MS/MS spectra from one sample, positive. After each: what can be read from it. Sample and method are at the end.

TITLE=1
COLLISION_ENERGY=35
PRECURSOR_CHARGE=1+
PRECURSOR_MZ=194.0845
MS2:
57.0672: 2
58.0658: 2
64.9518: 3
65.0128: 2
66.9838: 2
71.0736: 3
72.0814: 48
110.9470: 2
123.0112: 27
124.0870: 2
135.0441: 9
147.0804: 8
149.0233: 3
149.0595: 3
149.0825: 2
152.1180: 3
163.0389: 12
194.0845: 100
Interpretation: Ion formula C7H16NO3S+; adduct and structure open. Another ion of the same compound would help confirm this. Observed at 0.9 min.
Peaks:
  194.0845 precursor
  123.0112 C3H7O3S+ (C4H9N lost)
  72.0814 C4H10N+ (C3H6O3S lost)
  58.0658 C3H8N+ (C4H8O3S lost)

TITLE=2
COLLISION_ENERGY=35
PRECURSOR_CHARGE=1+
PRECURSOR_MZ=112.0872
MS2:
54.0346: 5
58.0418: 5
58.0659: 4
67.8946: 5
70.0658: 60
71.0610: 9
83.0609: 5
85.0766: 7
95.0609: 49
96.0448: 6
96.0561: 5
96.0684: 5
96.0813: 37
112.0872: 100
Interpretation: C5H10N3+; most likely C5H9N3 as [M+H]+. No structure assigned. Observed at 1.1 min.
Structure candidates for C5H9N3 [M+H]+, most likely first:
  0.19 Histamine, NCCc1c[nH]cn1
  0.81 other
Peaks:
  112.0872 precursor
  96.0561 C4H6N3+ (CH4 lost)
  95.0609 C5H7N2+ (NH3 lost)
  85.0766 C4H9N2+ (HCN lost)
  83.0609 C4H7N2+ (CH3N lost)
  71.0610 C3H7N2+ (C2H3N lost)
  70.0658 C4H8N+ (CH2N2 lost)
  58.0659 C3H8N+ (C2H2N2 lost)
  54.0346 C3H4N+ (C2H6N2 lost)

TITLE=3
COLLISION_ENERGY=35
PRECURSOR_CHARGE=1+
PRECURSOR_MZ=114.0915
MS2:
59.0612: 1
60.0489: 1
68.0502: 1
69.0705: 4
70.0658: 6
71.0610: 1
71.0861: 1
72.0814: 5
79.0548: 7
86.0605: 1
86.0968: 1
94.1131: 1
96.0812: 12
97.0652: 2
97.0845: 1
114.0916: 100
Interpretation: Ion formula C6H12NO+; adduct and structure open. Observed at 1.0 min.
Peaks:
  114.0916 precursor
  97.0652 C6H9O+ (NH3 lost)
  96.0812 C6H10N+ (H2O lost)
  86.0968 C5H12N+ (CO lost)
  86.0605 C4H8NO+ (C2H4 lost)
  79.0548 C6H7+ (H2O + NH3 lost)
  72.0814 C4H10N+ (C2H2O lost)
  71.0861 C5H11+ (HNCO lost)
  70.0658 C4H8N+ (C2H4O lost)
  69.0705 C5H9+ (CH3NO lost)
  68.0502 C4H6N+ (C2H6O lost)

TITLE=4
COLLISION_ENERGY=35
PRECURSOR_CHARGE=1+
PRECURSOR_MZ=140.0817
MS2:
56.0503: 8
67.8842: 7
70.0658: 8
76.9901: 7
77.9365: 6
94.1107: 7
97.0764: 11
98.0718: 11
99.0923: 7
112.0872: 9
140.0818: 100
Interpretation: Ion formula C6H10N3O+; adduct and structure open. Observed at 0.9 min.
Structure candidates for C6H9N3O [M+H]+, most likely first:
  0.12 3,5-dimethylpyrazole-1-carboxamide, Cc1cc(C)n(C(N)=O)n1
  0.88 other
Peaks:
  140.0818 precursor
  112.0872 C5H10N3+ (CO lost)
  98.0718 C4H8N3+ (C2H2O lost)
  97.0764 C5H9N2+ (HNCO lost)
  70.0658 C4H8N+ (C2H2N2O lost)
  56.0503 C3H6N+ (C3H4N2O lost)

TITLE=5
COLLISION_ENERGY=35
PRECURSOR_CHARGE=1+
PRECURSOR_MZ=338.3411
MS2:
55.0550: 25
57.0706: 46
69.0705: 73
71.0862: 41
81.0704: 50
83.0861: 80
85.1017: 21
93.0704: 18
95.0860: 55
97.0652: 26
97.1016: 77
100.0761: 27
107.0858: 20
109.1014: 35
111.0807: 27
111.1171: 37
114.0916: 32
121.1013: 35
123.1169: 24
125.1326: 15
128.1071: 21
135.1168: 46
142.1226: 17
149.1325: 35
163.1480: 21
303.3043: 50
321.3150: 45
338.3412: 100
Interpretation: Ion formula C22H44NO+; adduct and structure open. Possibly formed in the source. Observed at 1.0 min.
Peaks:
  338.3412 precursor
  321.3150 C22H41O+ (NH3 lost)
  303.3043 C22H39+ (H2O + NH3 lost)
  163.1480 C12H19+ (C10H25NO lost)
  149.1325 C11H17+ (C11H27NO lost)
  142.1226 C8H16NO+ (C14H28 lost)
  135.1168 C10H15+
  128.1071 C7H14NO+
  125.1326 C9H17+
  123.1169 C9H15+
  121.1013 C9H13+
  114.0916 C6H12NO+
  111.1171 C8H15+
  111.0807 C7H11O+
  109.1014 C8H13+
  107.0858 C8H11+
  100.0761 C5H10NO+
  97.1016 C7H13+
  97.0652 C6H9O+
  95.0860 C7H11+
  93.0704 C7H9+
  85.1017 C6H13+
  83.0861 C6H11+
  81.0704 C6H9+
  71.0862 C5H11+
  69.0705 C5H9+
  57.0706 C4H9+
  55.0550 C4H7+

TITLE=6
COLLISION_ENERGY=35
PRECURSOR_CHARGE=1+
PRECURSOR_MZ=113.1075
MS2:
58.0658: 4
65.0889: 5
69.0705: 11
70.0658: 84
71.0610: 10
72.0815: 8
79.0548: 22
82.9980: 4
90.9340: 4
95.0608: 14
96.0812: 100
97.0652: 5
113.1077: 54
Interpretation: Ion formula C6H13N2+; adduct and structure open. Observed at 1.0 min.
Peaks:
  113.1077 precursor
  96.0812 C6H10N+ (NH3 lost)
  72.0815 C4H10N+ (C2H3N lost)
  71.0610 C3H7N2+ (C3H6 lost)
  70.0658 C4H8N+ (C2H5N lost)
  69.0705 C5H9+ (CH4N2 lost)

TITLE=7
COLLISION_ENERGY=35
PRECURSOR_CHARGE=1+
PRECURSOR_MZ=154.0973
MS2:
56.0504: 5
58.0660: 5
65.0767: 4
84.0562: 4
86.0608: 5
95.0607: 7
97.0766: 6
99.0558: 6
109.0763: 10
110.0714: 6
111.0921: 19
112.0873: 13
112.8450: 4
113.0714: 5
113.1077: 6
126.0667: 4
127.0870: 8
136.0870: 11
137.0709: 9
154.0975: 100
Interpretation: C7H12N3O+; most likely C7H11N3O as [M+H]+. No structure assigned. Observed at 1.1 min.
Peaks:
  154.0975 precursor
  137.0709 C7H9N2O+ (NH3 lost)
  136.0870 C7H10N3+ (H2O lost)
  127.0870 C6H11N2O+ (HCN lost)
  126.0667 C5H8N3O+ (C2H4 lost)
  113.0714 C5H9N2O+ (C2H3N lost)
  112.0873 C5H10N3+ (C2H2O lost)
  111.0921 C6H11N2+ (HNCO lost)
  110.0714 C5H8N3+ (C2H4O lost)
  109.0763 C6H9N2+ (CH3NO lost)
  99.0558 C4H7N2O+ (C3H5N lost)
  97.0766 C5H9N2+ (C2H3NO lost)
  95.0607 C5H7N2+ (C2H5NO lost)
  86.0608 C4H8NO+ (C3H4N2 lost)
  84.0562 C3H6N3+ (C4H6O lost)
  58.0660 C3H8N+ (C4H4N2O lost)
  56.0504 C3H6N+ (C4H6N2O lost)

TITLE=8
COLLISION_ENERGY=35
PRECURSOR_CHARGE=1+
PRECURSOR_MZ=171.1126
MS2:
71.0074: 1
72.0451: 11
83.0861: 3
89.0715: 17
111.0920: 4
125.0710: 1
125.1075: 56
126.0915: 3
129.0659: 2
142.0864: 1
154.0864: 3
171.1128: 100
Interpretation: Ion formula C8H15N2O2+; adduct and structure open. Observed at 1.0 min.
Peaks:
  171.1128 precursor
  154.0864 C8H12NO2+ (NH3 lost)
  126.0915 C7H12NO+ (CH3NO lost)
  125.1075 C7H13N2+ (CH2O2 lost)
  111.0920 C6H11N2+ (C2H4O2 lost)
  89.0715 C3H9N2O+ (C5H6O lost)
  83.0861 C6H11+ (C2H4N2O2 lost)
  72.0451 C3H6NO+ (C5H9NO lost)

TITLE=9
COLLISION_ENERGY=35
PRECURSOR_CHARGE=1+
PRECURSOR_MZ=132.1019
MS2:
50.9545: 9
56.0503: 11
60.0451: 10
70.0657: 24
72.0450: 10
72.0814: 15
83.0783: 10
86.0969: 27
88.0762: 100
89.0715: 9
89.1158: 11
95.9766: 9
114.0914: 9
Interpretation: C6H14NO2+; most likely C6H13NO2 as [M+H]+. No structure assigned. Observed at 0.9 min.
Structure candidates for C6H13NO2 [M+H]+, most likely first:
  0.17 4-(2-Hydroxyethyl)morpholine, OCCN1CCOCC1
  0.83 other
Peaks:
  114.0914 C6H12NO+ (H2O lost)
  88.0762 C4H10NO+ (C2H4O lost)
  86.0969 C5H12N+ (CH2O2 lost)
  72.0814 C4H10N+ (C2H4O2 lost)
  72.0450 C3H6NO+ (C3H8O lost)
  70.0657 C4H8N+ (C2H6O2 lost)
  60.0451 C2H6NO+ (C4H8O lost)
  56.0503 C3H6N+ (C3H8O2 lost)

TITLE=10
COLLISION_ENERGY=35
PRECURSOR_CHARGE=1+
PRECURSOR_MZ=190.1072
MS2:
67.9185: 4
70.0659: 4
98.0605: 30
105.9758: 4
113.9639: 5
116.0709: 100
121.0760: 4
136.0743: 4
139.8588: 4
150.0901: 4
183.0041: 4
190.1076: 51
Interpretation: Ion formula C8H16NO4+; adduct and structure open. Observed at 1.0 min.
Peaks:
  190.1076 precursor
  116.0709 C5H10NO2+ (C3H6O2 lost)
  98.0605 C5H8NO+ (C3H8O3 lost)

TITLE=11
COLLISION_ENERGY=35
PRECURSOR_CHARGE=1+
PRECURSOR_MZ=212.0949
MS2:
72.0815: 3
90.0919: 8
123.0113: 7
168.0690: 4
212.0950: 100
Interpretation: Ion formula C7H18NO4S+; adduct and structure open. Likely class: Organic sulfonic acids and derivatives. Observed at 0.9 min.
Structure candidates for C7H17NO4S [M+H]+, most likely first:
  0.30 C[N+](C)(CCO)CCCS(=O)(=O)[O-]
  0.70 other
Peaks:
  212.0950 precursor
  168.0690 C5H14NO3S+ (C2H4O lost)
  123.0113 C3H7O3S+ (C4H11NO lost)
  90.0919 C4H12NO+ (C3H6O3S lost)
  72.0815 C4H10N+ (C3H8O4S lost)

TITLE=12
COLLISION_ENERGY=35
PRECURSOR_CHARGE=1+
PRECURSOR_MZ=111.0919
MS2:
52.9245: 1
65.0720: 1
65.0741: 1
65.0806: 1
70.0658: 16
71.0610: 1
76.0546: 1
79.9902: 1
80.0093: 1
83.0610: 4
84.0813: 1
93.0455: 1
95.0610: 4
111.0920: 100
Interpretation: Ion formula C6H11N2+; adduct and structure open. Observed at 1.1 min.
Peaks:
  111.0920 precursor
  95.0610 C5H7N2+ (CH4 lost)
  84.0813 C5H10N+ (HCN lost)
  83.0610 C4H7N2+ (C2H4 lost)
  71.0610 C3H7N2+ (C3H4 lost)
  70.0658 C4H8N+ (C2H3N lost)

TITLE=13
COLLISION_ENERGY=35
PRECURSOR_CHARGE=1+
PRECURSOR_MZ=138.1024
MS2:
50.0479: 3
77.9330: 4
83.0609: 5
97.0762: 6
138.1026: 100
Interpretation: Ion formula C7H12N3+; adduct and structure open. Observed at 1.0 min.
Peaks:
  138.1026 precursor
  97.0762 C5H9N2+ (C2H3N lost)
  83.0609 C4H7N2+ (C3H5N lost)

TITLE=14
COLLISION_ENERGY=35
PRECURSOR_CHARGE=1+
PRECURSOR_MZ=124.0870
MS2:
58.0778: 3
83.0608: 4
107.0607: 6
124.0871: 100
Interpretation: Ion formula C6H10N3+; adduct and structure open. Observed at 0.9 min.
Peaks:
  124.0871 precursor
  107.0607 C6H7N2+ (NH3 lost)
  83.0608 C4H7N2+ (C2H3N lost)

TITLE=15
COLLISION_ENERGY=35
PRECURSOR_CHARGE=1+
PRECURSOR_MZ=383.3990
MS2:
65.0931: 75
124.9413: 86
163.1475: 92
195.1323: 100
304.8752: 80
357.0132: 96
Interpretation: Unknown. Observed at 0.9 min.

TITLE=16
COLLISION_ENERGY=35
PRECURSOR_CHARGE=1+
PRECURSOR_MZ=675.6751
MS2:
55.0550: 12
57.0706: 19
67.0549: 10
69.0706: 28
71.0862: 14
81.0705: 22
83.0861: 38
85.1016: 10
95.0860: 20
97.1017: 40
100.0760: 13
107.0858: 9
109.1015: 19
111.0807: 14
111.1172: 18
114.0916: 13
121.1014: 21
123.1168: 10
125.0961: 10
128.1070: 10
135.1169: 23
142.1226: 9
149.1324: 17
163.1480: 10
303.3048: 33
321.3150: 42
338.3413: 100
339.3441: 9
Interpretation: Ion formula C44H87N2O2+; adduct and structure open. Observed at 1.0 min.
Peaks:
  338.3413 C22H44NO+
  321.3150 C22H41O+
  303.3048 C22H39+
  163.1480 C12H19+
  149.1324 C11H17+
  142.1226 C8H16NO+
  135.1169 C10H15+
  128.1070 C7H14NO+
  125.0961 C8H13O+
  123.1168 C9H15+
  121.1014 C9H13+
  114.0916 C6H12NO+
  111.1172 C8H15+
  111.0807 C7H11O+
  109.1015 C8H13+
  107.0858 C8H11+
  100.0760 C5H10NO+
  97.1017 C7H13+
  95.0860 C7H11+
  85.1016 C6H13+
  83.0861 C6H11+
  81.0705 C6H9+
  71.0862 C5H11+
  69.0706 C5H9+
  67.0549 C5H7+
  57.0706 C4H9+
  55.0550 C4H7+

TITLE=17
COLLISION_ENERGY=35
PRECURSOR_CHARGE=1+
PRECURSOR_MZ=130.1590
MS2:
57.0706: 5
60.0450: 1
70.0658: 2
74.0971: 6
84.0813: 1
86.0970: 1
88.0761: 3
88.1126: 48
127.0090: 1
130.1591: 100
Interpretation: Ion formula C8H20N+; adduct and structure open. Observed at 1.0 min.
Peaks:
  130.1591 precursor
  88.1126 C5H14N+ (C3H6 lost)
  74.0971 C4H12N+ (C4H8 lost)
  57.0706 C4H9+ (C4H11N lost)

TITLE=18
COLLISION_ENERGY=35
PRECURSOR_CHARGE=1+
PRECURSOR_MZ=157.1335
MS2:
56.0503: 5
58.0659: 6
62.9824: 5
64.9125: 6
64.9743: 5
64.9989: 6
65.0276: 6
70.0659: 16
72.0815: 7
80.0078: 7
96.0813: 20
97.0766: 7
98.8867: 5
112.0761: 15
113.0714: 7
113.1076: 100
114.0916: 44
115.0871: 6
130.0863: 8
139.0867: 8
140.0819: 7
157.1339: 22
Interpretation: Ion formula C8H17N2O+; adduct and structure open. Observed at 0.9 min.
Peaks:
  157.1339 precursor
  115.0871 C5H11N2O+ (C3H6 lost)
  114.0916 C6H12NO+ (C2H5N lost)
  113.1076 C6H13N2+ (C2H4O lost)
  113.0714 C5H9N2O+ (C3H8 lost)
  112.0761 C6H10NO+ (C2H7N lost)
  97.0766 C5H9N2+ (C3H8O lost)
  96.0813 C6H10N+ (C2H7NO lost)
  72.0815 C4H10N+ (C4H7NO lost)
  70.0659 C4H8N+ (C4H9NO lost)
  58.0659 C3H8N+ (C5H9NO lost)
  56.0503 C3H6N+ (C5H11NO lost)

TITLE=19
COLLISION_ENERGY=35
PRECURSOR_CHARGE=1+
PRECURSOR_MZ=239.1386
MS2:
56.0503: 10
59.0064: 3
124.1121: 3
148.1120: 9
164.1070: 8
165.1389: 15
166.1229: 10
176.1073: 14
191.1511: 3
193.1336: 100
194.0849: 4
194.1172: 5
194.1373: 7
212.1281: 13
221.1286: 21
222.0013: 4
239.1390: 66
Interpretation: Ion formula C12H19N2O3+; adduct and structure open. Observed at 0.9 min.
Peaks:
  239.1390 precursor
  221.1286 C12H17N2O2+ (H2O lost)
  212.1281 C11H18NO3+ (HCN lost)
  194.1172 C11H16NO2+ (CH3NO lost)
  193.1336 C11H17N2O+ (CH2O2 lost)
  176.1073 C11H14NO+ (CH5NO2 lost)
  166.1229 C10H16NO+ (C2H3NO2 lost)
  165.1389 C10H17N2+ (C2H2O3 lost)
  164.1070 C10H14NO+ (C2H5NO2 lost)
  148.1120 C10H14N+ (C2H5NO3 lost)
  56.0503 C3H6N+ (C9H13NO3 lost)

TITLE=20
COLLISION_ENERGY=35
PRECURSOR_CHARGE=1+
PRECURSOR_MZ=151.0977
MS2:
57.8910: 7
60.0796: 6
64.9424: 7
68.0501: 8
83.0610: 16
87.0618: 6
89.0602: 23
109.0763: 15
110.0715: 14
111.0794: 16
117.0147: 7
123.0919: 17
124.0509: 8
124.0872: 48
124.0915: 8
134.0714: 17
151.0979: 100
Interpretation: Ion formula C7H11N4+; adduct and structure open. Observed at 0.9 min.
Peaks:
  151.0979 precursor
  134.0714 C7H8N3+ (NH3 lost)
  124.0872 C6H10N3+ (HCN lost)
  110.0715 C5H8N3+ (C2H3N lost)
  109.0763 C6H9N2+ (CH2N2 lost)
  83.0610 C4H7N2+ (C3H4N2 lost)
  68.0501 C4H6N+ (C3H5N3 lost)

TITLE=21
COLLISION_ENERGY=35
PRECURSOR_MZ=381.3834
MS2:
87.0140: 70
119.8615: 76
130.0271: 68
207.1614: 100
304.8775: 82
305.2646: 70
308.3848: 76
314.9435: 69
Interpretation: No confident match or formula. Observed at 1.0 min.

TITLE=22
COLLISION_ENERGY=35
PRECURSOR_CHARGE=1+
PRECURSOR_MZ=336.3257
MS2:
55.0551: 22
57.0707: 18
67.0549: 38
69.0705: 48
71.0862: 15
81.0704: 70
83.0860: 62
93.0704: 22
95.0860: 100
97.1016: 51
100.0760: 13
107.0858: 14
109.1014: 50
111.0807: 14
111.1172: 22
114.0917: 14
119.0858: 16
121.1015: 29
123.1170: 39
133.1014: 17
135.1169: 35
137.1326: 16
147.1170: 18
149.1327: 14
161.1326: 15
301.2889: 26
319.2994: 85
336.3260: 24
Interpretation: C22H42NO+; most likely C22H41NO as [M+H]+. No structure assigned. Observed at 1.0 min.
Peaks:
  336.3260 precursor
  319.2994 C22H39O+ (NH3 lost)
  301.2889 C22H37+ (H2O + NH3 lost)
  161.1326 C12H17+ (C10H25NO lost)
  149.1327 C11H17+ (C11H25NO lost)
  147.1170 C11H15+ (C11H27NO lost)
  137.1326 C10H17+ (C12H25NO lost)
  135.1169 C10H15+
  133.1014 C10H13+
  123.1170 C9H15+
  121.1015 C9H13+
  119.0858 C9H11+
  114.0917 C6H12NO+
  111.1172 C8H15+
  111.0807 C7H11O+
  109.1014 C8H13+
  107.0858 C8H11+
  100.0760 C5H10NO+
  97.1016 C7H13+
  95.0860 C7H11+
  93.0704 C7H9+
  83.0860 C6H11+
  81.0704 C6H9+
  71.0862 C5H11+
  69.0705 C5H9+
  67.0549 C5H7+
  57.0707 C4H9+
  55.0551 C4H7+

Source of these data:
Organism or sample type: Bacteroides fragilis
Mass spectrometer: Thermo Q-Exactive HF
Method: HILIC-HRMS
Strain: ATCC 25285
Treatment: 13C-labelled inulin tracer
Material: microbial cells
Time: 24 h
Project: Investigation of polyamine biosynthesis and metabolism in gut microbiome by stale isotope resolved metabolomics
